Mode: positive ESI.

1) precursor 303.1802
pk 85.0285 25 C4H5O2+
pk 97.1013 20 C7H13+
pk 107.0855 15 C8H11+ (C7H16O6 lost)
pk 125.0962 48 C8H13O+ (C7H14O5 lost)
pk 133.1013 56 C10H13+ (C5H14O6 lost)
pk 135.0806 15 C9H11O+ (C6H16O5 lost)
pk 151.1120 27 C10H15O+ (C5H12O5 lost)
pk 153.0911 23 C9H13O2+ (C6H14O4 lost)
pk 161.0962 47 C11H13O+ (C4H14O5 lost)
pk 179.1068 61
pk 189.0911 31 C12H13O2+ (C3H14O4 lost)
pk 203.1279 100 C10H19O4+ (C5H8O2 lost)
pk 207.1017 91 C12H15O3+ (C3H12O3 lost)
pk 211.1330 78 C12H19O3+ (C3H8O3 lost)
pk 225.1123 59 C12H17O4+ (C3H10O2 lost)
pk 239.1281 75 C13H19O4+ (C2H8O2 lost)
pk 243.1593 52 C13H23O4+ (C2H4O2 lost)
pk 257.1535 13
ID: Ion C15H27O6+, likely [M+H]+ of C15H26O6; structure open. Class: Fatty Acyls. It comes off at 17.9 min.

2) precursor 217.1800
pk 55.0546 8 C4H7+ (C8H18O3 lost)
pk 69.0701 20 C5H9+ (C7H16O3 lost)
pk 81.0700 12 C6H9+ (C6H16O3 lost)
pk 83.0856 31 C6H11+ (C6H14O3 lost)
pk 93.0700 14 C7H9+ (C5H16O3 lost)
pk 95.0857 7 C7H11+ (C5H14O3 lost)
pk 97.0649 12 C6H9O+ (C6H16O2 lost)
pk 97.1013 23 C7H13+ (C5H12O3 lost)
pk 107.0857 19 C8H11+ (C4H14O3 lost)
pk 109.1014 9 C8H13+ (C4H12O3 lost)
pk 111.0806 11 C7H11O+ (C5H14O2 lost)
pk 121.1013 12 C9H13+ (C3H12O3 lost)
pk 125.0963 32
pk 149.1327 100 C11H17+ (CH8O3 lost)
pk 157.1225 21
pk 167.1432 59 C11H19O+ (CH6O2 lost)
pk 171.1017 7
pk 203.1282 7
ID: Level 3: related to the [M+H]+ ion of Dodecanedioic acid, O=C(O)CCCCCCCCCCC(=O)O, with +H2 -O (-13.9793 Da). Ion C12H25O3+, neutral C12H24O3. Most simply a carbonyl reduced to CH2, position undetermined. The formula is firmer than the structure. It comes off at 18.2 min.

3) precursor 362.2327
pk 91.0546 7 C7H7+
pk 153.0911 5 C9H13O2+
pk 165.0913 5 C10H13O2+ (C11H19NO2 lost)
pk 174.0917 26 C11H12NO+ (C10H20O3 lost)
pk 175.0758 5 C11H11O2+ (C10H21NO2 lost)
pk 181.1227 7 C11H17O2+ (C10H15NO2 lost)
pk 192.1021 100 C11H14NO2+ (C10H18O2 lost)
pk 198.1278 6 C14H16N+ (C7H16O4 lost)
pk 203.1067 5 C13H15O2+ (C8H17NO2 lost)
pk 210.1126 65 C11H16NO3+ (C10H16O lost)
pk 213.1489 5 C12H21O3+ (C9H11NO lost)
pk 218.8744 5
pk 227.1283 6 C12H19O4+ (C9H13N lost)
pk 253.1433 6 C14H21O4+ (C7H11N lost)
pk 313.1646 10
pk 330.1756 10
pk 344.2227 15 C21H30NO3+ (H2O lost)
pk 362.2326 50 C21H32NO4+ precursor
ID: Ion formula C21H32NO4+; adduct and structure open. It comes off at 18.2 min.

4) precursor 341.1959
pk 57.0702 71 C4H9+
pk 81.0700 11 C6H9+
pk 95.0492 11 C6H7O+
pk 119.0858 11 C9H11+
pk 137.0964 14 C9H13O+
pk 165.0912 82 C10H13O2+ (C8H16O4 lost)
pk 179.1069 31 C11H15O2+ (C7H14O4 lost)
pk 183.0659 10 C9H11O4+ (C9H18O2 lost)
pk 207.1019 76 C12H15O3+ (C6H14O3 lost)
pk 211.1329 15 C12H19O3+ (C6H10O3 lost)
pk 221.1173 13 C13H17O3+ (C5H12O3 lost)
pk 225.1124 100 C12H17O4+ (C6H12O2 lost)
pk 239.1284 14 C13H19O4+ (C5H10O2 lost)
pk 263.1646 14 C16H23O3+ (C2H6O3 lost)
pk 291.1595 26 C17H23O4+ (CH6O2 lost)
pk 295.1908 10 C17H27O4+ (CH2O2 lost)
pk 309.1699 25 C17H25O5+ (CH4O lost)
pk 323.1853 11 C18H27O5+ (H2O lost)
ID: Ion formula C18H29O6+; adduct and structure open. It comes off at 18.4 min.

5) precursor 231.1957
pk 55.0546 24 C4H7+ (C9H20O3 lost)
pk 57.0338 9 C3H5O+ (C10H22O2 lost)
pk 57.0702 16 C4H9+ (C9H18O3 lost)
pk 69.0700 26 C5H9+ (C8H18O3 lost)
pk 75.0442 9 C3H7O2+ (C10H20O lost)
pk 83.0856 100 C6H11+ (C7H16O3 lost)
pk 93.0547 8 C3H9O3+ (C10H18 lost)
pk 97.1013 38 C7H13+ (C6H14O3 lost)
pk 139.0756 8
pk 143.0856 8
pk 145.1013 13
pk 157.1015 9
pk 167.0706 10
pk 171.1169 15
pk 185.1328 12
pk 187.1482 11
pk 203.1069 8
pk 213.1277 12
ID: Ion C13H27O3+, likely [M+H]+ of C13H26O3; structure open. It comes off at 18.5 min.

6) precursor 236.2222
pk 57.0703 15 C4H9+ (C8H21NO3 lost)
pk 71.0856 23 C5H11+ (C7H19NO3 lost)
pk 89.0598 44
pk 107.0704 100 C4H11O3+ (C8H19N lost)
pk 158.1048 6
pk 159.0655 20
pk 162.1361 3
pk 168.1103 5
pk 176.1075 4
pk 176.1155 11
pk 176.1520 4
pk 190.1677 6
pk 204.0869 6
pk 204.1108 5
pk 205.1332 8
pk 218.1259 8
pk 218.1620 4
pk 219.1955 18 C12H27O3+ (NH3 lost)
ID: Ion C12H30NO3+, likely [M+NH4]+ of C12H26O3; structure open. Class: Organooxygen compounds. It comes off at 18.7 min.
Possible structures for C12H26O3 [M+NH4]+ (probability): 2-(2-octoxyethoxy)ethanol, CCCCCCCCOCCOCCO, p=18% | something else, p=82%

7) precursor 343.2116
pk 95.0858 11 C7H11+
pk 119.0859 11 C9H11+
pk 133.1014 14 C10H13+
pk 159.1170 12 C12H15+ (C6H16O6 lost)
pk 215.1435 11 C15H19O+ (C3H12O5 lost)
pk 218.1481 13
pk 233.1540 22 C15H21O2+ (C3H10O4 lost)
pk 251.1647 22 C15H23O3+ (C3H8O3 lost)
pk 261.1490 100 C16H21O3+ (C2H10O3 lost)
pk 269.1539 14
pk 279.1591 21 C16H23O4+ (C2H8O2 lost)
pk 279.1960 16 C17H27O3+ (CH2O2 + H2O lost)
pk 283.1330 14
pk 283.1700 18
pk 293.1746 38 C17H25O4+ (CH6O2 lost)
pk 297.1853 13
pk 311.1652 14
pk 325.1800 15
ID: Ion C18H31O6+, likely [M+H]+ of C18H30O6; structure open. It comes off at 18.7 min.

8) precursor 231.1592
pk 69.0700 20 C5H9+ (C7H14O4 lost)
pk 81.0700 16 C6H9+ (C6H14O4 lost)
pk 83.0856 30 C6H11+ (C6H12O4 lost)
pk 93.0700 18 C7H9+ (C5H14O4 lost)
pk 95.0856 16 C7H11+ (C5H12O4 lost)
pk 97.0649 15 C6H9O+ (C6H14O3 lost)
pk 107.0857 21 C8H11+ (C4H12O4 lost)
pk 121.1013 15 C9H13+ (C3H10O4 lost)
pk 135.1170 14
pk 139.1121 20
pk 149.1327 90 C11H17+ (CH6O4 lost)
pk 153.1275 16
pk 159.1171 19 C12H15+ (H8O4 lost)
pk 167.1433 49 C11H19O+ (CH2O2 + H2O lost)
pk 171.1171 18
pk 171.1381 13
pk 185.1176 14
pk 231.1594 100 C12H23O4+ precursor
ID: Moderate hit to Dodecanedioic acid, O=C(O)CCCCCCCCCCC(=O)O; C12H22O4 as [M+H]+. The formula is firmer than the structure. Chain, branch and double-bond positions are not determined. It comes off at 18.8 min.

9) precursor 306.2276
pk 95.0857 10 C7H11+
pk 111.0441 8 C6H7O2+ (C9H25NO3 lost)
pk 123.0805 6 C8H11O+ (C7H21NO4 lost)
pk 126.0221 5
pk 147.1172 11 C11H15+ (C4H17NO5 lost)
pk 161.1327 38 C12H17+ (C3H15NO5 lost)
pk 171.1174 14
pk 179.1432 29 C12H19O+ (C3H13NO4 lost)
pk 189.1276 43 C13H17O+ (C2H15NO4 lost)
pk 207.1383 100 C13H19O2+ (C2H13NO3 lost)
pk 211.1694 10 C13H23O2+ (C2H9NO3 lost)
pk 225.1487 17 C13H21O3+ (C2H11NO2 lost)
pk 239.1644 61 C14H23O3+ (CH9NO2 lost)
pk 243.1594 12 C13H23O4+ (C2H9NO lost)
pk 257.1752 28 C14H25O4+ (CH7NO lost)
pk 271.1905 15 C15H27O4+ (H2O + NH3 lost)
pk 274.1806 7
pk 289.2006 9 C15H29O5+ (NH3 lost)
ID: Ion C15H32NO5+, likely [M+NH4]+ of C15H28O5; structure open. It comes off at 18.9 min.

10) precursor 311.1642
pk 95.0854 2
pk 159.1167 3
pk 173.1326 2
pk 195.1382 4
pk 201.1274 3
pk 209.1325 3
pk 219.1381 3
pk 233.1536 3
pk 237.1276 100 C17H17O+ (C3H6O2 lost)
pk 251.1431 4 C18H19O+ (C2H4O2 lost)
pk 251.1641 5
pk 261.1487 5 C16H21O3+ (C4H2 lost)
pk 275.2013 2
pk 279.1384 38 C19H19O2+ (CH4O lost)
pk 279.1590 6
pk 296.1416 4
pk 311.1646 37 C20H23O3+ precursor
ID: Ion formula C20H23O3+; adduct and structure open. It comes off at 19.0 min.

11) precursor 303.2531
pk 81.0699 41 C6H9+
pk 95.0857 51 C7H11+
pk 109.1014 45 C8H13+ (C9H22O4 lost)
pk 119.0856 41 C9H11+ (C8H24O4 lost)
pk 121.1012 53 C9H13+ (C8H22O4 lost)
pk 133.1015 53 C10H13+ (C7H22O4 lost)
pk 135.1168 35 C10H15+ (C7H20O4 lost)
pk 161.1324 38 C12H17+ (C5H18O4 lost)
pk 175.1482 46
pk 179.1068 38
pk 217.1952 100 C16H25+ (CH10O4 lost)
pk 221.1535 87
pk 225.1278 35
pk 235.2058 89 C16H27O+ (CH8O3 lost)
pk 243.1382 71
pk 271.1331 44
pk 285.1489 41
pk 285.1850 52
ID: Ion C17H35O4+, likely [M+H]+ of C17H34O4; structure open. It comes off at 19.0 min.

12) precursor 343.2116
pk 95.0491 5 C6H7O+
pk 99.0805 9 C6H11O+
pk 115.0390 6 C5H7O3+
pk 167.1067 8 C10H15O2+ (C8H16O4 lost)
pk 173.1329 3
pk 177.1276 4
pk 195.1017 3
pk 199.1331 7 C11H19O3+ (C7H12O3 lost)
pk 201.1277 3
pk 215.1431 3
pk 219.1382 14
pk 233.1536 7 C15H21O2+ (C3H10O4 lost)
pk 237.1488 6 C14H21O3+ (C4H10O3 lost)
pk 251.1644 40 C15H23O3+ (C3H8O3 lost)
pk 261.1488 100 C16H21O3+ (C2H10O3 lost)
pk 265.1802 3
pk 279.1593 12 C16H23O4+ (C2H8O2 lost)
pk 293.1748 44 C17H25O4+ (CH6O2 lost)
ID: Ion formula C18H31O6+; adduct and structure open. It comes off at 19.1 min.

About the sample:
Source given for the study: environmental samples
Study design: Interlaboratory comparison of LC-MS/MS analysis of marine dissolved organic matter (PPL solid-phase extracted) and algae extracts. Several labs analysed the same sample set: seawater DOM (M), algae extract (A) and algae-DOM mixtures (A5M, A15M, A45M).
This injection: method: laboratory 24; material: algae extract 15% in marine DOM; extract: PPL solid-phase extraction
Project: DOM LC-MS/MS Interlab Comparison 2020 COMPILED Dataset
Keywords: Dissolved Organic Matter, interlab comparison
